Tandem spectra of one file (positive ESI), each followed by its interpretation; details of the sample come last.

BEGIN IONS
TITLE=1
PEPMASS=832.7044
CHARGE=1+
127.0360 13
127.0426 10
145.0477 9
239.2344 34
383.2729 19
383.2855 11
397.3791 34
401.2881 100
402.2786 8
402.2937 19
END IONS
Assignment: C51H94NO7+; most likely C51H90O7 as [M+NH4]+. No structure assigned. Likely class: Steroids and steroid derivatives. Confidence 0.95. tR 6.2 min. CE 20.
Peaks: 239.2344: C16H31O+; 383.2729: C29H35+; 397.3791: C29H49+; 402.2786: C28H36NO+
Chance of each structure for C51H90O7 [M+NH4]+: CCC(CCC(C)C1CCC2C3CC=C4CC(OC5OC(COC(=O)CCCCCCCCCCCCC(C)C)C(O)C(O)C5O)CCC4(C)C3CCC12C)C(C)C 0.06; CCCCCCCCCCCCCCCC(=O)OC1C(OC2CCC3(C)C(=CCC4C3CCC3(C)C(C(C)CCC(CC)C(C)C)CCC43)C2)OC(CO)C(O)C1O 0.05; CCCCCCCCCCCCCCCC(=O)OC1C(CO)OC(OC2CCC3(C)C(=CCC4C3CCC3(C)C(C(C)CCC(CC)C(C)C)CCC43)C2)C(O)C1O 0.04; CCCCCCCCCCCCCCCC(=O)OCC1OC(OC2C=C3CCC4C(CCC5(C)C(C(C)CCC(CC)C(C)C)CCC45)C3(C)CC2)C(O)C(O)C1O (in silico) 0.03; other 0.82

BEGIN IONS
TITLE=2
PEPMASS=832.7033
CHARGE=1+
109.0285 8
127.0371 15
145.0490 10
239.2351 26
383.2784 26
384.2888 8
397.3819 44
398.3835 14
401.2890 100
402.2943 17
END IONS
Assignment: C51H94NO7+; most likely C51H90O7 as [M+NH4]+. No structure assigned. Likely class: Steroids and steroid derivatives. Confidence 0.95. tR 6.2 min. CE 20.
Peaks: 109.0285: C6H5O2+; 145.0490: C6H9O4+; 239.2351: C16H31O+; 383.2784: C22H39O5+; 384.2888: C25H38NO2+; 397.3819: C29H49+; 401.2890: C22H41O6+
Chance of each structure for C51H90O7 [M+NH4]+: CCC(CCC(C)C1CCC2C3CC=C4CC(OC5OC(COC(=O)CCCCCCCCCCCCC(C)C)C(O)C(O)C5O)CCC4(C)C3CCC12C)C(C)C 0.06; CCCCCCCCCCCCCCCC(=O)OC1C(OC2CCC3(C)C(=CCC4C3CCC3(C)C(C(C)CCC(CC)C(C)C)CCC43)C2)OC(CO)C(O)C1O 0.05; CCCCCCCCCCCCCCCC(=O)OC1C(CO)OC(OC2CCC3(C)C(=CCC4C3CCC3(C)C(C(C)CCC(CC)C(C)C)CCC43)C2)C(O)C1O 0.04; CCCCCCCCCCCCCCCC(=O)OCC1OC(OC2C=C3CCC4C(CCC5(C)C(C(C)CCC(CC)C(C)C)CCC45)C3(C)CC2)C(O)C(O)C1O (in silico) 0.03; other 0.82

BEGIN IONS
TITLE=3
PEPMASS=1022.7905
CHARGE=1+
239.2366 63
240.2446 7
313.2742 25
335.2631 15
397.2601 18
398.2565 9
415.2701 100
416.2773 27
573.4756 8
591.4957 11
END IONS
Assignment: Composition C59H108NO12+; not identified further. Likely class: Organooxygen compounds. Confidence 0.98. tR 6.2 min. CE 20.
Peaks: 239.2366: C16H31O+; 313.2742: C19H37O3+; 397.2601: C22H37O6+; 398.2565: C21H36NO6+; 415.2701: C22H39O7+; 416.2773: C25H38NO4+; 573.4756: C33H65O7+; 591.4957: C37H67O5+

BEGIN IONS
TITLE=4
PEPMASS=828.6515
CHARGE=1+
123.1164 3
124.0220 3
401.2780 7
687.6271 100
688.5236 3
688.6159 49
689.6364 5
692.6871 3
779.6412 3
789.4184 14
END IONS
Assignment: C47H91NO8P+; most likely C47H90NO8P as [M+H]+. No structure assigned. Confidence 0.90. tR 6.2 min. CE 20.
Peaks: 687.6271: C45H83O4+

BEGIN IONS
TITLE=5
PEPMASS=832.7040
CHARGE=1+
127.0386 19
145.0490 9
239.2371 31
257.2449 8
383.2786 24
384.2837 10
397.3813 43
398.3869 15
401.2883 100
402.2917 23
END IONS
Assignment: C51H94NO7+; most likely C51H90O7 as [M+NH4]+. No structure assigned. Likely class: Steroids and steroid derivatives. Confidence 0.96. tR 6.2 min. CE 20.
Peaks: 127.0386: C6H7O3+; 145.0490: C6H9O4+; 239.2371: C16H31O+; 257.2449: C16H33O2+; 383.2786: C22H39O5+; 397.3813: C29H49+
Chance of each structure for C51H90O7 [M+NH4]+: CCC(CCC(C)C1CCC2C3CC=C4CC(OC5OC(COC(=O)CCCCCCCCCCCCC(C)C)C(O)C(O)C5O)CCC4(C)C3CCC12C)C(C)C 0.06; CCCCCCCCCCCCCCCC(=O)OC1C(OC2CCC3(C)C(=CCC4C3CCC3(C)C(C(C)CCC(CC)C(C)C)CCC43)C2)OC(CO)C(O)C1O 0.05; CCCCCCCCCCCCCCCC(=O)OC1C(CO)OC(OC2CCC3(C)C(=CCC4C3CCC3(C)C(C(C)CCC(CC)C(C)C)CCC43)C2)C(O)C1O 0.04; CCCCCCCCCCCCCCCC(=O)OCC1OC(OC2C=C3CCC4C(CCC5(C)C(C(C)CCC(CC)C(C)C)CCC45)C3(C)CC2)C(O)C(O)C1O (in silico) 0.03; other 0.82

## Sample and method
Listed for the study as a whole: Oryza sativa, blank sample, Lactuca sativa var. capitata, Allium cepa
Instrument: Waters Xevo G2 Q-Tof
This injection: tissue: fruit storage parenchyma(fruit flesh); organism: Cucumis sativus
Data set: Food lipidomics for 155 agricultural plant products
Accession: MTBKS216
